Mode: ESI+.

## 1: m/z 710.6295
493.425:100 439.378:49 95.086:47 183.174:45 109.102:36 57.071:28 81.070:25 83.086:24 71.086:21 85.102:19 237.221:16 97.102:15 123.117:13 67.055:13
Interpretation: Lipid: TG 40:1 (C43H80O6, [M+NH4]+). Eluted at 1571 s.
Assigned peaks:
- 57.071 = C4H9+
- 67.055 = C5H7+
- 71.086 = C5H11+
- 81.070 = C6H9+
- 83.086 = C6H11+
- 85.102 = C6H13+
- 95.086 = C7H11+
- 97.102 = C7H13+
- 109.102 = C8H13+
- 123.117 = C9H15+
- 183.174 = C12H23O+
- 237.221 = C16H29O+

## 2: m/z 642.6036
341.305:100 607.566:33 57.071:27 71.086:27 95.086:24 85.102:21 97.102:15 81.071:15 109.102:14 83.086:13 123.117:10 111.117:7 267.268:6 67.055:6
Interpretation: Level 3: DG 18:0_18:0 | C39H76O5 | [M+NH4]+. Eluted at 1568 s.
Assigned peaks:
- 57.071 = C4H9+
- 67.055 = C5H7+
- 71.086 = C5H11+
- 81.071 = C6H9+
- 83.086 = C6H11+
- 85.102 = C6H13+
- 95.086 = C7H11+
- 97.102 = C7H13+
- 109.102 = C8H13+
- 111.117 = C8H15+
- 123.117 = C9H15+

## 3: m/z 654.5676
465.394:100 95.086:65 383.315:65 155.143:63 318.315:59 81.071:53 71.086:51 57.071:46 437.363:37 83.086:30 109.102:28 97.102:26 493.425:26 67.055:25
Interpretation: triacylglycerol; TG 36:1; C39H72O6; [M+NH4]+. Sum composition; the individual chains are not resolved. Eluted at 1535 s.
Assigned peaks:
- 57.071 = C4H9+
- 67.055 = C5H7+
- 71.086 = C5H11+
- 81.071 = C6H9+
- 83.086 = C6H11+
- 95.086 = C7H11+
- 97.102 = C7H13+
- 109.102 = C8H13+
- 155.143 = C10H19O+
- 437.363 = C27H49O4+

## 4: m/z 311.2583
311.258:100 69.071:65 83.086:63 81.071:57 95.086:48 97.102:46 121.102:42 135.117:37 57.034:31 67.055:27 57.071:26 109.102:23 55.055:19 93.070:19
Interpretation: The ion is C19H35O3+. Confidence 1.00. Eluted at 1422 s.
Assigned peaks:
- 55.055 = C4H7+
- 57.034 = C3H5O+
- 57.071 = C4H9+
- 67.055 = C5H7+
- 69.071 = C5H9+
- 81.071 = C6H9+
- 83.086 = C6H11+
- 93.070 = C7H9+
- 95.086 = C7H11+
- 97.102 = C7H13+
- 109.102 = C8H13+
- 121.102 = C9H13+ (C10H22O3 lost)
- 135.117 = C10H15+ (C9H20O3 lost)
- 311.258 = C19H35O3+ precursor

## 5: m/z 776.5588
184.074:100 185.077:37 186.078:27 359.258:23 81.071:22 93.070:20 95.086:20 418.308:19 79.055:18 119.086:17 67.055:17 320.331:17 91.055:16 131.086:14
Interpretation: The ion is C45H79NO7P+. Likely class: Glycerophospholipids. Confidence 0.98. Eluted at 1462 s.
Assigned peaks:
- 67.055 = C5H7+
- 79.055 = C6H7+
- 81.071 = C6H9+
- 91.055 = C7H7+
- 93.070 = C7H9+
- 95.086 = C7H11+
- 119.086 = C9H11+
- 131.086 = C10H11+
- 184.074 = C5H15NO4P+
- 418.308 = C22H45NO4P+

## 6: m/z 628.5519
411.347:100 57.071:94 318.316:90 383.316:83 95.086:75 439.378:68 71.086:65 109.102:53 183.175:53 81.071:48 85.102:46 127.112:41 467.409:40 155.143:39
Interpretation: The ion is C37H74NO6+. Confidence 1.00. Eluted at 1532 s.
Assigned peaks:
- 57.071 = C4H9+
- 71.086 = C5H11+
- 81.071 = C6H9+
- 85.102 = C6H13+
- 95.086 = C7H11+
- 109.102 = C8H13+
- 127.112 = C8H15O+
- 155.143 = C10H19O+
- 183.175 = C12H23O+
- 318.316 = C22H40N+
- 411.347 = C25H47O4+
- 439.378 = C27H51O4+ (C10H23NO2 lost)

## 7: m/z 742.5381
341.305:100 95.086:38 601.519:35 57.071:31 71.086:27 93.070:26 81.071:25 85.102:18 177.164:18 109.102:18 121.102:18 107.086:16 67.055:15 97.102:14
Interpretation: PE 36:3, C41H76NO8P, [M+H]+; phosphatidylethanolamine by its class-specific fragments. Eluted at 1438 s.
Assigned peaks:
- 57.071 = C4H9+
- 67.055 = C5H7+
- 71.086 = C5H11+
- 81.071 = C6H9+
- 85.102 = C6H13+
- 93.070 = C7H9+
- 95.086 = C7H11+
- 97.102 = C7H13+
- 107.086 = C8H11+
- 109.102 = C8H13+
- 121.102 = C9H13+
- 177.164 = C13H21+

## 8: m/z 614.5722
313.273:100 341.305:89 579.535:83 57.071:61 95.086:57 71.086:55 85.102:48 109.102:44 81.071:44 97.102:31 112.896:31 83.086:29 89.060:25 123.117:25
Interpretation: [M+NH4]+ of DG 16:0_18:0, C37H72O5 (rule-based lipid annotation). The spectrum gives chain length, not branching or attachment site. Eluted at 1561 s.
Assigned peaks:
- 57.071 = C4H9+
- 71.086 = C5H11+
- 81.071 = C6H9+
- 83.086 = C6H11+
- 85.102 = C6H13+
- 95.086 = C7H11+
- 97.102 = C7H13+
- 109.102 = C8H13+
- 123.117 = C9H15+

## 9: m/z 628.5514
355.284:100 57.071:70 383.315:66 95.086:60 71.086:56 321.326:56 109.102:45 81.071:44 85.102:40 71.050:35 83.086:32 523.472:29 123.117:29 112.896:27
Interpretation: Level 3: TG 34:0 | C37H70O6 | [M+NH4]+. Eluted at 1564 s.
Assigned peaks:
- 57.071 = C4H9+
- 71.050 = C4H7O+
- 71.086 = C5H11+
- 81.071 = C6H9+
- 83.086 = C6H11+
- 85.102 = C6H13+
- 95.086 = C7H11+
- 109.102 = C8H13+
- 123.117 = C9H15+

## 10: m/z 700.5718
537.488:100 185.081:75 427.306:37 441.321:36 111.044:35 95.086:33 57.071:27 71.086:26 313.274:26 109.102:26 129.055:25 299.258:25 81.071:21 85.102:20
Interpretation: Ion formula probably C40H78NO8+. Eluted at 1492 s.
Assigned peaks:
- 57.071 = C4H9+
- 71.086 = C5H11+
- 81.071 = C6H9+
- 85.102 = C6H13+
- 95.086 = C7H11+
- 109.102 = C8H13+
- 111.044 = C6H7O2+
- 129.055 = C6H9O3+
- 185.081 = C9H13O4+
- 427.306 = C24H43O6+
- 441.321 = C25H45O6+
- 537.488 = C34H65O4+ (C6H13NO4 lost)

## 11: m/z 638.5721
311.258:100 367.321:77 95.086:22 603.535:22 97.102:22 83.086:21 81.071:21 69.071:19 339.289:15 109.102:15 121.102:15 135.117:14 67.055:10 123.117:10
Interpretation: DG 16:1_20:1, C39H72O5, [M+NH4]+; diacylglycerol by its class-specific fragments. Eluted at 1521 s.
Assigned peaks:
- 67.055 = C5H7+
- 69.071 = C5H9+
- 81.071 = C6H9+
- 83.086 = C6H11+
- 95.086 = C7H11+
- 97.102 = C7H13+
- 109.102 = C8H13+
- 121.102 = C9H13+
- 123.117 = C9H15+
- 135.117 = C10H15+

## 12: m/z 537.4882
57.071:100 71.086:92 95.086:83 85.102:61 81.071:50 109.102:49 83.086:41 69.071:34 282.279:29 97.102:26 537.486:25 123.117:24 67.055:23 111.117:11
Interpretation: Ion formula probably C34H65O4+. Eluted at 1505 s.
Assigned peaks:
- 57.071 = C4H9+
- 67.055 = C5H7+
- 69.071 = C5H9+
- 71.086 = C5H11+
- 81.071 = C6H9+
- 83.086 = C6H11+
- 85.102 = C6H13+
- 95.086 = C7H11+
- 97.102 = C7H13+
- 109.102 = C8H13+
- 111.117 = C8H15+
- 123.117 = C9H15+
- 537.486 = C34H65O4+ precursor

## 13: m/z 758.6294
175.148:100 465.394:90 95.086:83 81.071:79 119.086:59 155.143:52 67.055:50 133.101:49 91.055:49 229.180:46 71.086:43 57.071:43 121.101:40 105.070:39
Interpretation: [M+NH4]+ of TG 44:5, C47H80O6 (rule-based lipid annotation). Eluted at 1561 s.
Assigned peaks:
- 57.071 = C4H9+
- 67.055 = C5H7+
- 71.086 = C5H11+
- 81.071 = C6H9+
- 91.055 = C7H7+
- 95.086 = C7H11+
- 105.070 = C8H9+
- 119.086 = C9H11+
- 121.101 = C9H13+
- 133.101 = C10H13+
- 155.143 = C10H19O+
- 175.148 = C13H19+
- 229.180 = C13H25O3+

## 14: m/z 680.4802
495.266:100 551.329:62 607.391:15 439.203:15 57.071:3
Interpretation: The ion is C42H67NO4P+. Another ion of the same compound would help confirm this. Confidence 0.92. Eluted at 1495 s.
Assigned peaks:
- 495.266 = C30H40O4P+ (C12H27N lost)
- 551.329 = C34H48O4P+ (C8H19N lost)

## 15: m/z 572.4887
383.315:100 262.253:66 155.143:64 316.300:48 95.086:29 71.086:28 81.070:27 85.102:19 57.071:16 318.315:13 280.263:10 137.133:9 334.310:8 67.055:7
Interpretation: Lipid: TG 30:0 (C33H62O6, [M+NH4]+). Eluted at 1445 s.
Assigned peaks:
- 57.071 = C4H9+
- 67.055 = C5H7+
- 71.086 = C5H11+
- 81.070 = C6H9+
- 85.102 = C6H13+
- 95.086 = C7H11+
- 137.133 = C10H17+
- 155.143 = C10H19O+

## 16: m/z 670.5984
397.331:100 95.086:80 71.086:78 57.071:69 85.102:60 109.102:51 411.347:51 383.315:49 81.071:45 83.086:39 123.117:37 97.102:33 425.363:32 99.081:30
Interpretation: [M+NH4]+ of TG 37:0, C40H76O6 (rule-based lipid annotation). Eluted at 1568 s.
Assigned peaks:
- 57.071 = C4H9+
- 71.086 = C5H11+
- 81.071 = C6H9+
- 83.086 = C6H11+
- 85.102 = C6H13+
- 95.086 = C7H11+
- 97.102 = C7H13+
- 99.081 = C6H11O+
- 109.102 = C8H13+
- 123.117 = C9H15+

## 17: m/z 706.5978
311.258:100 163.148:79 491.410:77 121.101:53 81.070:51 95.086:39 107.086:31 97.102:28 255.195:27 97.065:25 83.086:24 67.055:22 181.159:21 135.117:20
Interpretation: Level 3: TG 40:3 | C43H76O6 | [M+NH4]+. Only the total of carbons and double bonds is known. Eluted at 1548 s.
Assigned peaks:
- 67.055 = C5H7+
- 81.070 = C6H9+
- 83.086 = C6H11+
- 95.086 = C7H11+
- 97.065 = C6H9O+
- 97.102 = C7H13+
- 107.086 = C8H11+
- 121.101 = C9H13+
- 135.117 = C10H15+
- 163.148 = C12H19+
- 181.159 = C12H21O+

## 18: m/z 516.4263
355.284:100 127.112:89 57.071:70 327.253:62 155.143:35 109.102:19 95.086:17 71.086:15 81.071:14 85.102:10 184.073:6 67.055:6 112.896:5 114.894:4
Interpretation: Ion C29H58NO6+, likely [M+NH4]+ of C29H54O6; structure open. Likely class: Glycerolipids. Confidence 0.99. Eluted at 1462 s.
Assigned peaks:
- 57.071 = C4H9+
- 67.055 = C5H7+
- 71.086 = C5H11+
- 81.071 = C6H9+
- 85.102 = C6H13+
- 95.086 = C7H11+
- 109.102 = C8H13+
- 127.112 = C8H15O+
- 155.143 = C10H19O+
- 355.284 = C21H39O4+ (C8H19NO2 lost)

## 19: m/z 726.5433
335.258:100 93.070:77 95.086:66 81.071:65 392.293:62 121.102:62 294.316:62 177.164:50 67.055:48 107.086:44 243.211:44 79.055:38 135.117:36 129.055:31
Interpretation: Ion C41H77NO7P+, likely [M+H]+ of C41H76NO7P; structure open. Likely class: Glycerophospholipids. Confidence 1.00. Eluted at 1472 s.
Assigned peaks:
- 67.055 = C5H7+
- 79.055 = C6H7+
- 81.071 = C6H9+
- 93.070 = C7H9+
- 95.086 = C7H11+
- 107.086 = C8H11+
- 121.102 = C9H13+
- 129.055 = C6H9O3+
- 135.117 = C10H15+
- 177.164 = C13H21+
- 243.211 = C18H27+
- 294.316 = C20H40N+
- 335.258 = C21H35O3+
- 392.293 = C20H43NO4P+

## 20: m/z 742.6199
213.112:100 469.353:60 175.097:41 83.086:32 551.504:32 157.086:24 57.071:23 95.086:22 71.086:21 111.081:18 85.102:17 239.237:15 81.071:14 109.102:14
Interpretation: Ion C43H84NO8+, likely [M+NH4]+ of C43H80O8; structure open. Likely class: Glycerolipids. Confidence 0.98. Eluted at 1525 s.
Assigned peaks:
- 57.071 = C4H9+
- 71.086 = C5H11+
- 81.071 = C6H9+
- 83.086 = C6H11+
- 85.102 = C6H13+
- 95.086 = C7H11+
- 109.102 = C8H13+
- 111.081 = C7H11O+
- 157.086 = C8H13O3+
- 175.097 = C8H15O4+
- 213.112 = C11H17O4+
- 239.237 = C16H31O+
- 469.353 = C27H49O6+
- 551.504 = C35H67O4+ (C8H17NO4 lost)

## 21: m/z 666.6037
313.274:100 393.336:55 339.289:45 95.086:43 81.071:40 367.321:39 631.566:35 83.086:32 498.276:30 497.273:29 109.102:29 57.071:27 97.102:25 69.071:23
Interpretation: Level 3: DG 38:2 | C41H76O5 | [M+NH4]+. Eluted at 1551 s.
Assigned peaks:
- 57.071 = C4H9+
- 69.071 = C5H9+
- 81.071 = C6H9+
- 83.086 = C6H11+
- 95.086 = C7H11+
- 97.102 = C7H13+
- 109.102 = C8H13+

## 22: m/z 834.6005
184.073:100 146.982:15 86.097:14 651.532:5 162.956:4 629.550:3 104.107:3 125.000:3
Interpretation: Lipid PC 40:6 (C48H84NO8P, [M+H]+); chains and positions are not fixed. Confidence 0.97. Eluted at 1439 s.
Assigned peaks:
- 86.097 = C5H12N+
- 184.073 = C5H15NO4P+

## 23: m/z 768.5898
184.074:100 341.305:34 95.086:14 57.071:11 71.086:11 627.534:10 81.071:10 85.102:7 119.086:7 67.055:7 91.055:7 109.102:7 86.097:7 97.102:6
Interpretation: Level 3: PC O-36:4 | C44H82NO7P | [M+H]+. Sum composition; the individual chains are not resolved. Eluted at 1458 s.
Assigned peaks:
- 57.071 = C4H9+
- 67.055 = C5H7+
- 71.086 = C5H11+
- 81.071 = C6H9+
- 85.102 = C6H13+
- 86.097 = C5H12N+
- 91.055 = C7H7+
- 95.086 = C7H11+
- 97.102 = C7H13+
- 109.102 = C8H13+
- 119.086 = C9H11+
- 184.074 = C5H15NO4P+

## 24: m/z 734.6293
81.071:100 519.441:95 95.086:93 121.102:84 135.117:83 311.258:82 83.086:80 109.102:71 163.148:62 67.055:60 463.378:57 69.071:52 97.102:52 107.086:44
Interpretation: triacylglycerol; TG 42:3; C45H80O6; [M+NH4]+. Sum composition; the individual chains are not resolved. Eluted at 1565 s.
Assigned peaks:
- 67.055 = C5H7+
- 69.071 = C5H9+
- 81.071 = C6H9+
- 83.086 = C6H11+
- 95.086 = C7H11+
- 97.102 = C7H13+
- 107.086 = C8H11+
- 109.102 = C8H13+
- 121.102 = C9H13+
- 135.117 = C10H15+
- 163.148 = C12H19+

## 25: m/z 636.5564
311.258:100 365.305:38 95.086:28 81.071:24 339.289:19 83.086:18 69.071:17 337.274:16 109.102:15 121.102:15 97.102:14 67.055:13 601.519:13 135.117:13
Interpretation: diacylglycerol; DG 36:3; C39H70O5; [M+NH4]+. Eluted at 1498 s.
Assigned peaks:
- 67.055 = C5H7+
- 69.071 = C5H9+
- 81.071 = C6H9+
- 83.086 = C6H11+
- 95.086 = C7H11+
- 97.102 = C7H13+
- 109.102 = C8H13+
- 121.102 = C9H13+
- 135.117 = C10H15+
- 601.519 = C39H69O4+ (H2O + NH3 lost)

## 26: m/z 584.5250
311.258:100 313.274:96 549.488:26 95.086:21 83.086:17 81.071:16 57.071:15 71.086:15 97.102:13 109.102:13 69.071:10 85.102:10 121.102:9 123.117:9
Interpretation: Head-group and chain ions give diacylglycerol: DG 16:0_16:1, C35H66O5, [M+NH4]+. Eluted at 1482 s.
Assigned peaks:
- 57.071 = C4H9+
- 69.071 = C5H9+
- 71.086 = C5H11+
- 81.071 = C6H9+
- 83.086 = C6H11+
- 85.102 = C6H13+
- 95.086 = C7H11+
- 97.102 = C7H13+
- 109.102 = C8H13+
- 121.102 = C9H13+
- 123.117 = C9H15+
- 549.488 = C35H65O4+ (H2O + NH3 lost)

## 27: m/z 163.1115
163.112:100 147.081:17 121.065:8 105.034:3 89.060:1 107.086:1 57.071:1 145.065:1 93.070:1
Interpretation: Ion C11H15O+, likely [M+H]+ of C11H14O; structure open. Confidence 0.93. Eluted at 1542 s.
Structure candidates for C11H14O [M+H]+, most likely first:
- 4'-Isopropylacetophenone, CC(=O)c1ccc(C(C)C)cc1: 0.37
- 1-(4-propylphenyl)ethanone, CCCc1ccc(C(C)=O)cc1: 0.06
- not listed: 0.57
Assigned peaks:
- 105.034 = C7H5O+ (C4H10 lost)
- 121.065 = C8H9O+ (C3H6 lost)
- 147.081 = C10H11O+ (CH4 lost)
- 163.112 = C11H15O+ precursor

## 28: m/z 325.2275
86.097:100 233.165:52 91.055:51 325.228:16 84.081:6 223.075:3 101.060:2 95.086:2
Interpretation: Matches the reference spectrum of Denatonium. Formula C21H29N2O, ion [M]+, structure CC[N+](CC)(CC(=O)Nc1c(C)cccc1C)Cc1ccccc1. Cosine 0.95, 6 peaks. Eluted at 1518 s.
Assigned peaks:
- 84.081 = C5H10N+
- 86.097 = C5H12N+
- 91.055 = C7H7+ benzyl/tropylium
- 233.165 = C14H21N2O+ (C7H8 lost)
- 325.228 = C21H29N2O+ precursor

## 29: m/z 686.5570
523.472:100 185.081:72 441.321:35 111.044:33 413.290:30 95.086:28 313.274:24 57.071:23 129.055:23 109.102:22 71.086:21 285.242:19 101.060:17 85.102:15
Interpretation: Ion formula probably C39H76NO8+. Eluted at 1468 s.
Assigned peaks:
- 57.071 = C4H9+
- 71.086 = C5H11+
- 85.102 = C6H13+
- 95.086 = C7H11+
- 101.060 = C5H9O2+
- 109.102 = C8H13+
- 111.044 = C6H7O2+
- 129.055 = C6H9O3+
- 185.081 = C9H13O4+
- 413.290 = C23H41O6+
- 523.472 = C33H63O4+ (C6H13NO4 lost)

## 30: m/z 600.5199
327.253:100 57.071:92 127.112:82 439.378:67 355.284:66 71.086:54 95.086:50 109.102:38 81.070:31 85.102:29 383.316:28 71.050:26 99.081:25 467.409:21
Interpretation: triacylglycerol; TG 32:0; C35H66O6; [M+NH4]+. Eluted at 1509 s.
Assigned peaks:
- 57.071 = C4H9+
- 71.050 = C4H7O+
- 71.086 = C5H11+
- 81.070 = C6H9+
- 85.102 = C6H13+
- 95.086 = C7H11+
- 99.081 = C6H11O+
- 109.102 = C8H13+
- 127.112 = C8H15O+

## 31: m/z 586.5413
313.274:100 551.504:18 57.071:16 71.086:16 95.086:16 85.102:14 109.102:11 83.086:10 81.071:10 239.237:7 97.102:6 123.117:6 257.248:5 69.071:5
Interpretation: Level 3: DG 16:0_16:0 | C35H68O5 | [M+NH4]+. Eluted at 1518 s.
Assigned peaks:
- 57.071 = C4H9+
- 69.071 = C5H9+
- 71.086 = C5H11+
- 81.071 = C6H9+
- 83.086 = C6H11+
- 85.102 = C6H13+
- 95.086 = C7H11+
- 97.102 = C7H13+
- 109.102 = C8H13+
- 123.117 = C9H15+
- 239.237 = C16H31O+
- 257.248 = C16H33O2+
- 551.504 = C35H67O4+ (H2O + NH3 lost)

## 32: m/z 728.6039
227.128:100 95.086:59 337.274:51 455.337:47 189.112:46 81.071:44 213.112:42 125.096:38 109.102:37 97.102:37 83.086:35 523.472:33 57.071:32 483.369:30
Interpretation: Ion C42H82NO8+, likely [M+NH4]+ of C42H78O8; structure open. Confidence 0.93. Eluted at 1499 s.
Assigned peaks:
- 57.071 = C4H9+
- 81.071 = C6H9+
- 83.086 = C6H11+
- 95.086 = C7H11+
- 97.102 = C7H13+
- 109.102 = C8H13+
- 125.096 = C8H13O+
- 189.112 = C9H17O4+
- 213.112 = C11H17O4+
- 227.128 = C12H19O4+
- 337.274 = C21H37O3+
- 455.337 = C26H47O6+
- 483.369 = C28H51O6+
- 523.472 = C33H63O4+

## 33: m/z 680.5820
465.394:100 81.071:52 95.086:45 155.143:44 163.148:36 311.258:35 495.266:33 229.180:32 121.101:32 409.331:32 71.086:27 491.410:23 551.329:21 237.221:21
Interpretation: Lipid: TG 38:2 (C41H74O6, [M+NH4]+). Eluted at 1541 s.
Assigned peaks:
- 71.086 = C5H11+
- 81.071 = C6H9+
- 95.086 = C7H11+
- 121.101 = C9H13+
- 155.143 = C10H19O+
- 163.148 = C12H19+
- 229.180 = C13H25O3+
- 237.221 = C16H29O+

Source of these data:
Source given for the study: Bathymodiolus antarcticus|1684310
MS platform: Q Exactive
Preparation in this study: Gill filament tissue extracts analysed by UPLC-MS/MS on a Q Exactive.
Material: gill filament
Title: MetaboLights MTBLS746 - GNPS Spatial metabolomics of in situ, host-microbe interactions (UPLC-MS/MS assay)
